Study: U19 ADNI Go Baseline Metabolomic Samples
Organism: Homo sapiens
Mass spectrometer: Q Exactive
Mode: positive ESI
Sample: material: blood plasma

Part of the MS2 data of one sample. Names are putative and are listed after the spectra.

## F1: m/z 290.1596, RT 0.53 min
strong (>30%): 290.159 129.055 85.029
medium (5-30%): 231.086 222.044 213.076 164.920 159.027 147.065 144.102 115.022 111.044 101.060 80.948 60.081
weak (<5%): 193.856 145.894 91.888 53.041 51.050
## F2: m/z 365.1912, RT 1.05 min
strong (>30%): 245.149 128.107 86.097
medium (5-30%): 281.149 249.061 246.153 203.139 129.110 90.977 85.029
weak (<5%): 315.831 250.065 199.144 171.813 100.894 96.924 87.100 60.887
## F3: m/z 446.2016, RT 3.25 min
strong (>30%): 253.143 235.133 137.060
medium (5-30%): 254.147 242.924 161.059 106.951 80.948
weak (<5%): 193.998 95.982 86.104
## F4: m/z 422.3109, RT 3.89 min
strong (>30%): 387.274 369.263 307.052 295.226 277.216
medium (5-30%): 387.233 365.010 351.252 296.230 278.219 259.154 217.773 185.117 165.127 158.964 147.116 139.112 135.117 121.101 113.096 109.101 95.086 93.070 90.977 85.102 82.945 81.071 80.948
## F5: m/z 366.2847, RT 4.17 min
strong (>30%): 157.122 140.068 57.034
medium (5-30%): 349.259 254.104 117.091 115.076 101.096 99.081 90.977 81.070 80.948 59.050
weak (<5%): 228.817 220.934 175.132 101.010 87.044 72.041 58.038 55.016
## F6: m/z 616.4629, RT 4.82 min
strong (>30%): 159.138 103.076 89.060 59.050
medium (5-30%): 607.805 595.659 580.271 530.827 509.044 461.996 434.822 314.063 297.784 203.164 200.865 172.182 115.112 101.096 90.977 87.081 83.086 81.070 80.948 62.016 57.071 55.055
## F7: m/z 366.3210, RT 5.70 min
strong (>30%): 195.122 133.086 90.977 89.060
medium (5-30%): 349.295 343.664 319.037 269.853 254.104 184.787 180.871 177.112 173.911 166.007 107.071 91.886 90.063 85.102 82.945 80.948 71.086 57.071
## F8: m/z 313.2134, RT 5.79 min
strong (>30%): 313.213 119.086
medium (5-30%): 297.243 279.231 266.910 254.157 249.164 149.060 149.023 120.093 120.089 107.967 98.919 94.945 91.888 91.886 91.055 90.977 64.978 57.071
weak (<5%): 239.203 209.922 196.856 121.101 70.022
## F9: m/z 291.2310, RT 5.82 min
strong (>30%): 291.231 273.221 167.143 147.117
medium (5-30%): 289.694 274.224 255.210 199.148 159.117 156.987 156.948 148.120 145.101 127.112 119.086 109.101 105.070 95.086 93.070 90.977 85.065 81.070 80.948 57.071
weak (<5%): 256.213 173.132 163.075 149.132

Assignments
F1 (290.1596): [M+H]+ of CAR 6:1;O2, C13H23NO6 (rule-based lipid annotation).
Peak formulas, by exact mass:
  m/z 290.159 C13H24NO6+ (precursor)
  m/z 231.086 C10H15O6+ (loss of C3H9N)
  m/z 213.076 C10H13O5+ (loss of C3H11NO)
  m/z 147.065 C6H11O4+
  m/z 144.102 C7H14NO2+
  m/z 129.055 C6H9O3+
  m/z 111.044 C6H7O2+
  m/z 101.060 C5H9O2+
  m/z 85.029 C4H5O2+
  m/z 60.081 C3H10N+
F2 (365.1912): C15H29N2O8+; most likely C15H28N2O8 as [M+H]+. No structure assigned. Confidence 0.91.
Peak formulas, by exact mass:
  m/z 281.149 C14H21N2O4+ (loss of CH8O4)
  m/z 249.061 C9H13O8+
  m/z 245.149 C11H21N2O4+
  m/z 203.139 C9H19N2O3+
  m/z 128.107 C7H14NO+
  m/z 86.097 C5H12N+
  m/z 85.029 C4H5O2+
F3 (446.2016): C20H32NO10+; most likely C20H28O10 as [M+NH4]+. No structure assigned. Confidence 0.96.
Peak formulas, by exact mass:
  m/z 253.143 C14H21O4+
  m/z 235.133 C14H19O3+
  m/z 161.059 C10H9O2+
  m/z 137.060 C8H9O2+
F4 (422.3109): C21H44NO7+; most likely C21H40O7 as [M+NH4]+. No structure assigned. Class: Fatty Acyls.
Peak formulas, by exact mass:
  m/z 387.274 C21H39O6+ (loss of H2O + NH3)
  m/z 369.263 C21H37O5+ (loss of 2 H2O + NH3)
  m/z 351.252 C21H35O4+ (loss of H9NO3)
  m/z 295.226 C18H31O3+
  m/z 277.216 C18H29O2+
  m/z 185.117 C10H17O3+
  m/z 165.127 C11H17O+
  m/z 147.116 C11H15+
  m/z 139.112 C9H15O+
  m/z 135.117 C10H15+
  m/z 121.101 C9H13+
  m/z 113.096 C7H13O+
  m/z 109.101 C8H13+
  m/z 95.086 C7H11+
  m/z 93.070 C7H9+
  m/z 85.102 C6H13+
  m/z 81.071 C6H9+
F5 (366.2847): C18H40NO6+; most likely C18H36O6 as [M+NH4]+. No structure assigned.
Peak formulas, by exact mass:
  m/z 349.259 C18H37O6+ (loss of NH3)
  m/z 157.122 C9H17O2+
  m/z 117.091 C6H13O2+
  m/z 115.076 C6H11O2+
  m/z 101.096 C6H13O+
  m/z 99.081 C6H11O+
  m/z 87.044 C4H7O2+
  m/z 81.070 C6H9+
  m/z 59.050 C3H7O+
  m/z 57.034 C3H5O+
Chance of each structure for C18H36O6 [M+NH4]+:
  C=CCOCC(C)OCC(C)OCC(C)OCC(C)OCC(C)O: 0.38
  C=CCOC(C)COC(C)COC(C)COC(C)COC(C)CO: 0.17
  CC1COC(C)COC(C)COC(C)COC(C)COC(C)CO1: 0.16
  other: 0.29
F6 (616.4629): C30H66NO11+; most likely C30H62O11 as [M+NH4]+. No structure assigned. Class: Organooxygen compounds. Confidence 0.94.
Peak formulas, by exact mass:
  m/z 203.164 C11H23O3+
  m/z 159.138 C9H19O2+
  m/z 115.112 C7H15O+
  m/z 103.076 C5H11O2+
  m/z 101.096 C6H13O+
  m/z 89.060 C4H9O2+
  m/z 87.081 C5H11O+
  m/z 83.086 C6H11+
  m/z 81.070 C6H9+
  m/z 59.050 C3H7O+
  m/z 57.071 C4H9+
  m/z 55.055 C4H7+
F7 (366.3210): C19H44NO5+; most likely C19H40O5 as [M+NH4]+. No structure assigned. Class: Organooxygen compounds. Confidence 0.93.
Peak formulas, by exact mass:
  m/z 349.295 C19H41O5+ (loss of NH3)
  m/z 195.122 C8H19O5+
  m/z 107.071 C4H11O3+
  m/z 85.102 C6H13+
  m/z 71.086 C5H11+
  m/z 57.071 C4H9+
Chance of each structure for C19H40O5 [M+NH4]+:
  2-[2-[2-(2-undecoxyethoxy)ethoxy]ethoxy]ethanol, CCCCCCCCCCCOCCOCCOCCOCCO: 0.49
  other: 0.51
F8 (313.2134): Ion formula C19H30NaO2+; adduct and structure open. Another ion of the same compound would help confirm this. Confidence 0.98.
Peak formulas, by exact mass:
  m/z 313.213 C19H30NaO2+ (precursor)
  m/z 149.060 C9H9O2+
  m/z 121.101 C9H13+
  m/z 119.086 C9H11+
  m/z 91.055 C7H7+
  m/z 57.071 C4H9+
F9 (291.2310): Ion formula C19H31O2+; adduct and structure open. Confidence 1.00.
Peak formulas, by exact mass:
  m/z 291.231 C19H31O2+ (precursor)
  m/z 273.221 C19H29O+ (loss of H2O)
  m/z 255.210 C19H27+ (loss of 2 H2O)
  m/z 173.132 C13H17+
  m/z 167.143 C11H19O+
  m/z 163.075 C10H11O2+
  m/z 159.117 C12H15+
  m/z 149.132 C11H17+
  m/z 147.117 C11H15+
  m/z 145.101 C11H13+
  m/z 127.112 C8H15O+
  m/z 119.086 C9H11+
  m/z 109.101 C8H13+
  m/z 105.070 C8H9+
  m/z 95.086 C7H11+
  m/z 93.070 C7H9+
  m/z 85.065 C5H9O+
  m/z 81.070 C6H9+
  m/z 57.071 C4H9+
